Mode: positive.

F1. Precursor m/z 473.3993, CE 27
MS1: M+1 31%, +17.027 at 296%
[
(83.0851 29) = C6H11+
(97.1007 39) = C7H13+
(111.1163 39) = C8H15+
(147.0797 29) = C10H11O+
(149.0952 43) = C10H13O+
(153.0900 33) = C9H13O2+
(165.0900 136) = C10H13O2+
(207.1002 999) = C12H15O3+
(431.3857 42) = C29H51O2+ loss of C2H2O
]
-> alpha-TOCHOPHERYL ACETATE, C31H52O3, [M+H]+, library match (level 2). SMILES CC(=O)Oc1c(C)c(C)c2c(c1C)CCC(C)(CCCC(C)CCCC(C)CCCC(C)C)O2 Chain isomers are possible. Belongs to Lipids and lipid-like molecules / Prenol lipids. Observed at 883 s.

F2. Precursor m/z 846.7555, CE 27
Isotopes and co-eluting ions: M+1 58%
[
(81.0695 108) = C6H9+
(83.0852 57) = C6H11+
(85.1008 26)
(93.0694 26)
(95.0851 167) = C7H11+
(97.1007 67) = C7H13+
(107.0849 26)
(109.1006 115) = C8H13+
(111.1163 42) = C8H15+
(121.1005 61) = C9H13+
(123.1162 82) = C9H15+
(135.1161 62) = C10H15+
(137.1317 42) = C10H17+
(149.1316 39)
(161.1315 21)
(163.1472 30)
(175.1470 22)
(211.2043 57) = C14H27O+
(237.2198 29)
(239.2353 30)
(245.2249 35)
(247.2402 24)
(263.2353 93) = C18H31O+
(265.2509 81) = C18H33O+
(285.2405 31)
(313.2717 29)
(319.2609 26)
(339.2873 27)
(547.4688 699) = C35H63O4+
(549.4842 999) = C35H65O4+
(551.5002 29)
(573.4842 364) = C37H65O4+
(575.4999 317) = C37H67O4+
(577.5155 70) = C37H69O4+
(601.5153 617) = C39H69O4+
(603.5314 24)
]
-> Level 3: TG 50:3 | C53H96O6 | [M+NH4]+. Observed at 895 s.

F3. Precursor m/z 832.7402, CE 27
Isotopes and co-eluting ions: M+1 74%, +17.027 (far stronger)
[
(81.0695 101) = C6H9+
(83.0852 58) = C6H11+
(93.0692 34)
(95.0851 172) = C7H11+
(97.1007 70) = C7H13+
(107.0848 27)
(109.1006 132) = C8H13+
(111.1159 32)
(121.1006 112) = C9H13+
(123.1161 83) = C9H15+
(135.1159 93) = C10H15+
(137.1315 40)
(149.1313 46) = C11H17+
(161.1312 25)
(163.1468 30)
(205.1936 102) = C15H25+
(208.2043 53) = C14H26N+
(223.2039 49) = C15H27O+
(239.2353 49) = C16H31O+
(245.2243 29)
(263.2350 100) = C18H31O+
(311.2561 32)
(313.2717 340) = C19H37O3+
(319.2611 32)
(337.2715 220) = C21H37O3+
(530.5292 25)
(533.4531 220) = C34H61O4+
(535.4688 620) = C34H63O4+
(547.4691 54) = C35H63O4+
(559.4684 356) = C36H63O4+
(561.4833 97) = C36H65O4+
(573.4845 105) = C37H65O4+
(575.4999 999) = C37H67O4+
(577.5166 53) = C37H69O4+
(587.4991 46) = C38H67O4+
(601.5156 166) = C39H69O4+
]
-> [M+NH4]+ of TG 49:3, C52H94O6 (rule-based lipid annotation). Only the total of carbons and double bonds is known. Observed at 888 s.

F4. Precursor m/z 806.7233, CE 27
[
(81.0694 180) = C6H9+
(95.0850 224) = C7H11+
(109.1006 217) = C8H13+
(113.0738 148)
(135.1157 195) = C10H15+
(205.8581 159)
(229.2346 173)
(264.1913 152)
(406.1672 192)
(409.3098 190) = C28H41O2+
(509.4524 999) = C32H61O4+
(533.4538 561) = C34H61O4+
(535.4668 318) = C34H63O4+
(547.4695 359) = C35H63O4+
(549.4845 480) = C35H65O4+
(561.4844 447) = C36H65O4+
(575.5005 390) = C37H67O4+
(672.0065 180)
(724.7480 191)
]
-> triacylglycerol; TG 47:2; C50H92O6; [M+NH4]+. Sum composition; the individual chains are not resolved. Observed at 890 s.

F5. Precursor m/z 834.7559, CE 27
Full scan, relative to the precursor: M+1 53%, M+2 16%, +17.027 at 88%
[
(81.0695 127) = C6H9+
(83.0852 77) = C6H11+
(85.1009 50) = C6H13+
(93.0695 29)
(95.0851 197) = C7H11+
(97.1008 82) = C7H13+
(107.0851 37)
(109.1007 151) = C8H13+
(111.1163 32)
(121.1005 81) = C9H13+
(123.1162 129) = C9H15+
(135.1161 75) = C10H15+
(137.1317 52) = C10H17+
(149.1316 48) = C11H17+
(151.1473 40)
(163.1471 28)
(205.1939 66) = C15H25+
(223.2047 26)
(225.2200 53) = C15H29O+
(239.2353 93) = C16H31O+
(263.2353 86) = C18H31O+
(265.2507 84) = C18H33O+
(299.2558 28)
(313.2716 214) = C19H37O3+
(339.2872 190) = C21H39O3+
(533.4527 25)
(535.4689 364) = C34H63O4+
(537.4845 858) = C34H65O4+
(547.4688 85) = C35H63O4+
(549.4846 48) = C35H65O4+
(561.4844 999) = C36H65O4+
(563.5003 84) = C36H67O4+
(575.5000 736) = C37H67O4+
(577.5155 769) = C37H69O4+
(589.5148 81) = C38H69O4+
(603.5308 75) = C39H71O4+
]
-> Level 3: TG 49:2 | C52H96O6 | [M+NH4]+. Only the total of carbons and double bonds is known. Observed at 890 s.

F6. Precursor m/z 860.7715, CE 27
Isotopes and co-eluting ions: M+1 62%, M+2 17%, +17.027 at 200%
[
(81.0695 120) = C6H9+
(83.0852 70) = C6H11+
(93.0694 30)
(95.0851 189) = C7H11+
(97.1007 65) = C7H13+
(107.0850 34)
(109.1007 124) = C8H13+
(111.1163 47) = C8H15+
(121.1006 102) = C9H13+
(123.1162 84) = C9H15+
(135.1161 88) = C10H15+
(137.1317 44) = C10H17+
(149.1316 54) = C11H17+
(151.1473 27)
(163.1472 34)
(165.1629 23)
(175.1472 21)
(205.1939 39)
(225.2200 57) = C15H29O+
(245.2248 35)
(247.2404 38)
(263.2352 81) = C18H31O+
(265.2509 134) = C18H33O+
(299.2560 34)
(319.2613 22)
(337.2714 31)
(339.2872 212) = C21H39O3+
(561.4844 936) = C36H65O4+
(563.5000 999) = C36H67O4+
(573.4849 30)
(575.4999 203) = C37H67O4+
(577.5151 47) = C37H69O4+
(587.5001 215) = C38H67O4+
(589.5164 27)
(601.5154 721) = C39H69O4+
(603.5309 417) = C39H71O4+
]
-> Lipid: TG 51:3 (C54H98O6, [M+NH4]+). Observed at 890 s.

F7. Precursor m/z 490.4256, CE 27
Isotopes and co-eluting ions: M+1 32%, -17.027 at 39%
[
(97.1008 29) = C7H13+
(111.1163 30) = C8H15+
(149.0952 33) = C10H13O+
(153.0901 28) = C9H13O2+
(165.0900 52) = C10H13O2+
(195.1003 25) = C11H15O3+
(207.1003 999) = C12H15O3+
(431.3857 59) = C29H51O2+ loss of C2H5NO
(473.3960 88)
]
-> Level 3: C31H52O3 | [M+NH4]+ | alpha-TOCHOPHERYL ACETATE or isomer | CC(=O)Oc1c(C)c(C)c2c(c1C)CCC(C)(CCCC(C)CCCC(C)CCCC(C)C)O2 Branching and double-bond position are not determined by this spectrum. Compound class: Prenol lipids. Observed at 896 s.

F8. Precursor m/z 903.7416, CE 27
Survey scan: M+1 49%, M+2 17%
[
(81.0696 15) = C6H9+
(95.0851 19) = C7H11+
(97.1008 6)
(107.0852 5)
(109.1007 13) = C8H13+
(121.1006 8) = C9H13+
(123.1161 9) = C9H15+
(135.1160 7)
(149.1315 7)
(263.2357 11) = C18H31O+
(265.2520 5)
(303.2274 9) = C18H32NaO2+
(599.4999 46)
(601.5148 111)
(602.5127 23)
(603.5198 37)
(604.5246 47)
(605.5292 35) = C42H69O2+
(606.5324 21)
(621.4817 108)
(623.4974 202)
(903.7357 999) = C57H100NaO6+ precursor
]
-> Likely formula C57H100O6 ([M+Na]+, ion C57H100NaO6+). Class: Glycerolipids. Confidence 0.93. Observed at 886 s.

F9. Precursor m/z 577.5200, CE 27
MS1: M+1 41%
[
(81.0695 126) = C6H9+
(83.0852 126) = C6H11+
(85.1007 62) = C6H13+
(87.0437 14) = C4H7O2+
(87.0494 11)
(89.0593 56)
(93.0693 17) = C7H9+
(95.0851 223) = C7H11+
(97.1007 96) = C7H13+
(102.0669 13)
(107.0847 15) = C8H11+
(109.1006 144) = C8H13+
(111.0797 15) = C7H11O+
(111.1160 42) = C8H15+
(121.1004 53) = C9H13+
(123.1160 90) = C9H15+
(125.1316 12) = C9H17+
(133.0849 31)
(135.0527 11)
(135.1162 72) = C10H15+
(137.1312 27) = C10H17+
(139.1479 11) = C10H19+
(149.1314 47) = C11H17+
(151.1470 32) = C11H19+
(163.1475 13) = C12H19+
(165.1621 14) = C12H21+
(177.1629 11) = C13H21+
(191.1783 11) = C14H23+
(221.2248 13) = C16H29+
(239.2355 75) = C16H31O+
(247.2400 38) = C18H31+
(265.2510 93) = C18H33O+
(384.2949 11)
(447.3423 10)
(565.2615 12)
(577.5150 999) = C37H69O4+ precursor
]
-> Ion formula C37H69O4+; adduct and structure open. Class: Glycerolipids. Confidence 1.00. Observed at 892 s.

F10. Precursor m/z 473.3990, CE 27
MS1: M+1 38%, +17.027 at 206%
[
(83.0851 31) = C6H11+
(97.1007 39) = C7H13+
(111.1162 36) = C8H15+
(135.0796 21)
(147.0796 29) = C10H11O+
(149.0952 44) = C10H13O+
(153.0902 31) = C9H13O2+
(165.0900 131) = C10H13O2+
(207.1002 999) = C12H15O3+
(431.3857 47) = C29H51O2+ loss of C2H2O
]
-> Putatively alpha-TOCHOPHERYL ACETATE (C31H52O3, [M+H]+): CC(=O)Oc1c(C)c(C)c2c(c1C)CCC(C)(CCCC(C)CCCC(C)CCCC(C)C)O2 Branching and double-bond position are not determined by this spectrum. Belongs to Prenol lipids. Observed at 889 s.

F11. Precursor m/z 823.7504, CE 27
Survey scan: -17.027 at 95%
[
(81.0695 210) = C6H9+
(83.0849 110) = C6H11+
(85.1005 92) = C6H13+
(95.0851 307) = C7H11+
(96.0883 103)
(97.1005 95) = C7H13+
(109.1007 273) = C8H13+
(110.1040 73)
(111.1160 84) = C8H15+
(121.1004 84) = C9H13+
(123.1159 134) = C9H15+
(124.1191 64)
(135.1158 58) = C10H15+
(137.1316 75) = C10H17+
(211.2040 75) = C14H27O+
(212.2076 70)
(239.2353 87) = C16H31O+
(240.2391 57)
(265.2515 59) = C18H33O+
(522.4572 75)
(523.4666 344) = C33H63O4+
(524.4716 875)
(525.4752 736)
(526.4779 393) = C32H64NO4+
(538.4860 58)
(548.4714 400)
(549.4778 825) = C30H65N2O6+
(550.4835 999) = C34H64NO4+
(552.4996 114) = C34H66NO4+
(563.5005 85)
(564.5036 158)
(576.5032 297)
(577.5082 711) = C32H69N2O6+
(578.5142 875) = C36H68NO4+
(579.5215 74)
(580.5245 57) = C36H70NO4+
]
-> Ion formula C50H99N2O6+; adduct and structure open. This ion alone may not settle the call. Confidence 0.96. Observed at 884 s.

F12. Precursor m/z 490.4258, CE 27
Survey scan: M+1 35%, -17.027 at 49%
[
(83.0851 21) = C6H11+
(97.1008 29) = C7H13+
(111.1163 30) = C8H15+
(149.0952 34) = C10H13O+
(153.0902 26) = C9H13O2+
(165.0900 54) = C10H13O2+
(195.1003 27) = C11H15O3+
(207.1003 999) = C12H15O3+
(431.3856 63) = C29H51O2+ loss of C2H5NO
(473.3960 90)
]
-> Level 3: C31H52O3 | [M+NH4]+ | alpha-TOCHOPHERYL ACETATE or isomer | O1c2c(C)c(C)c(OC(C)=O)c(C)c2CCC1(C)CCCC(C)CCCC(C)CCCC(C)C Chain isomers are possible. Observed at 888 s.

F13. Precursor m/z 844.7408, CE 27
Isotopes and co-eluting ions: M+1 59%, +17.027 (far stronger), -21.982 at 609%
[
(81.0695 102) = C6H9+
(83.0852 26)
(93.0694 24)
(95.0851 112) = C7H11+
(97.1007 28)
(107.0849 29)
(109.1006 70) = C8H13+
(121.1004 39)
(123.1161 57) = C9H15+
(133.1004 23)
(135.1161 30)
(137.1317 39)
(147.1159 21)
(149.1316 27)
(161.1316 30)
(163.1470 26)
(175.1468 23)
(184.0721 236)
(211.2041 46) = C14H27O+
(245.2249 39)
(263.2352 91) = C18H31O+
(285.2411 24)
(319.2607 23)
(337.2714 34)
(545.4533 51) = C35H61O4+
(547.4686 999) = C35H63O4+
(549.4842 23)
(571.4691 59) = C37H63O4+
(573.4839 21)
(575.5000 80) = C37H67O4+
(599.4996 429) = C39H67O4+
(601.5149 56) = C39H69O4+
]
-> Likely formula C53H94O6 ([M+NH4]+, ion C53H98NO6+). Confidence 0.99. Observed at 887 s.

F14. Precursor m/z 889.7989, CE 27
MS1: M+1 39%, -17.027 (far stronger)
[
(81.0695 130)
(83.0852 98)
(93.0694 44) = C7H9+
(95.0851 201) = C7H11+
(96.0882 32)
(97.1008 124) = C7H13+
(107.0846 29) = C8H11+
(109.1006 146) = C8H13+
(110.1037 34)
(111.1163 57) = C8H15+
(121.1006 84) = C9H13+
(123.1161 106) = C9H15+
(133.1002 26) = C10H13+
(135.1161 89) = C10H15+
(137.1315 48) = C10H17+
(149.1317 54) = C11H17+
(151.1467 30) = C11H19+
(163.1469 37) = C12H19+
(245.2243 40) = C18H29+
(246.2276 34)
(247.2402 27) = C18H31+
(263.2351 78) = C18H31O+
(264.2386 43)
(265.2511 107) = C18H33O+
(266.2541 59)
(327.2872 39)
(339.2872 34) = C21H39O3+
(576.5020 32)
(589.5151 463)
(590.5187 999)
(591.5293 553)
(592.5338 972)
(601.5146 397)
(602.5185 873)
(603.5265 49)
(604.5332 105)
]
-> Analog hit: TG 51:3 | [M+NH4]+ | delta +29.0265 | +CH3N. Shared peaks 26, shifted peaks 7. That gives C55H101NO6 ([M+NH4]+). The link is tentative. Observed at 894 s.

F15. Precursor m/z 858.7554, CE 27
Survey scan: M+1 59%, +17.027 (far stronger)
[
(81.0695 120) = C6H9+
(83.0851 44) = C6H11+
(93.0695 42) = C7H9+
(95.0851 152) = C7H11+
(97.1007 32)
(107.0851 29)
(109.1007 117) = C8H13+
(111.1164 28)
(121.1005 85) = C9H13+
(123.1161 81) = C9H15+
(133.1004 26)
(135.1160 71) = C10H15+
(137.1318 36)
(147.1159 23)
(149.1317 47) = C11H17+
(151.1472 24)
(161.1315 26)
(163.1472 37)
(175.1469 31)
(205.1938 48) = C15H25+
(223.2043 28)
(225.2198 28)
(245.2246 38)
(263.2353 116) = C18H31O+
(265.2510 36)
(299.2558 22)
(319.2612 25)
(337.2715 156) = C21H37O3+
(339.2871 168) = C21H39O3+
(559.4688 186) = C36H63O4+
(561.4843 999) = C36H65O4+
(575.4991 37)
(585.4816 25)
(599.4999 352) = C39H67O4+
(601.5154 539) = C39H69O4+
(603.5306 23)
]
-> triacylglycerol; TG 51:4; C54H96O6; [M+NH4]+. Observed at 889 s.

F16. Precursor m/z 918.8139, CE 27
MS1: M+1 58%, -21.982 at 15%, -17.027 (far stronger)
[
(81.0695 230) = C6H9+
(83.0850 143) = C6H11+
(93.0691 71) = C7H9+
(95.0851 339) = C7H11+
(97.1008 208) = C7H13+
(107.0846 76) = C8H11+
(109.1007 237) = C8H13+
(111.1161 97) = C8H15+
(121.1004 170) = C9H13+
(123.1162 171) = C9H15+
(135.1163 167) = C10H15+
(137.1314 81) = C10H17+
(147.1158 83) = C11H15+
(149.1317 111) = C11H17+
(161.1312 63) = C12H17+
(163.1469 105) = C12H19+
(243.2094 77) = C18H27+
(245.2243 91) = C18H29+
(247.2401 75) = C18H31+
(261.2194 154) = C18H29O+
(263.2353 129) = C18H31O+
(265.2508 245) = C18H33O+
(279.2303 199) = C18H31O2+
(337.2711 93) = C21H37O3+
(339.2871 153) = C21H39O3+
(341.3028 113) = C21H41O3+
(477.3907 105) = C30H53O4+
(493.3864 152) = C30H53O5+
(575.5001 93) = C37H67O4+
(599.4979 160)
(601.5153 492) = C39H69O4+
(603.5308 999) = C39H71O4+
(605.5465 884) = C39H73O4+
(617.5101 647) = C39H69O5+
(619.5256 832) = C39H71O5+
(621.5380 114) = C39H73O5+
]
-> Likely formula C57H104O7 ([M+NH4]+, ion C57H108NO7+). Class: Glycerolipids. Confidence 0.97. Observed at 886 s.

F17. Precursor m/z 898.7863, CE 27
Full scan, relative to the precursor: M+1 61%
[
(81.0695 80) = C6H9+
(83.0851 26)
(93.0695 26)
(95.0851 100) = C7H11+
(97.1008 34)
(107.0850 25)
(109.1007 69) = C8H13+
(121.1005 57) = C9H13+
(123.1162 45) = C9H15+
(133.1004 20)
(135.1161 44) = C10H15+
(137.1318 23)
(147.1160 20)
(149.1316 35)
(161.1314 21)
(163.1472 28)
(175.1471 20)
(245.2247 35)
(263.2352 88) = C18H31O+
(265.2509 59) = C18H33O+
(319.2610 24)
(337.2716 34)
(339.2871 38)
(599.4998 473) = C39H67O4+
(601.5153 999) = C39H69O4+
]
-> Lipid: TG 54:5 (C57H100O6, [M+NH4]+). Observed at 895 s.

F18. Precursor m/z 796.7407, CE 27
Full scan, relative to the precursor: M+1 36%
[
(81.0695 39)
(83.0851 29)
(85.1007 27)
(95.0851 67) = C7H11+
(97.1008 27)
(109.1007 56) = C8H13+
(123.1161 43) = C9H15+
(211.2040 40) = C14H27O+
(239.2354 63) = C16H31O+
(495.4380 35)
(523.4687 999) = C33H63O4+
(537.4839 49) = C34H65O4+
(551.4999 524) = C35H67O4+
]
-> triacylglycerol; TG 46:0; C49H94O6; [M+NH4]+. Observed at 896 s.

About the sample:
Organism: Helicoverpa armigera
Acquired on: Thermo Fusion Tribrid Orbitrap
Treatment: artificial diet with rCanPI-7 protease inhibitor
Time: mid response (12-24 h)
Material: whole larvae
Method: positive mode
Medium: artificial diet
Sample: sample source: Mid
Project: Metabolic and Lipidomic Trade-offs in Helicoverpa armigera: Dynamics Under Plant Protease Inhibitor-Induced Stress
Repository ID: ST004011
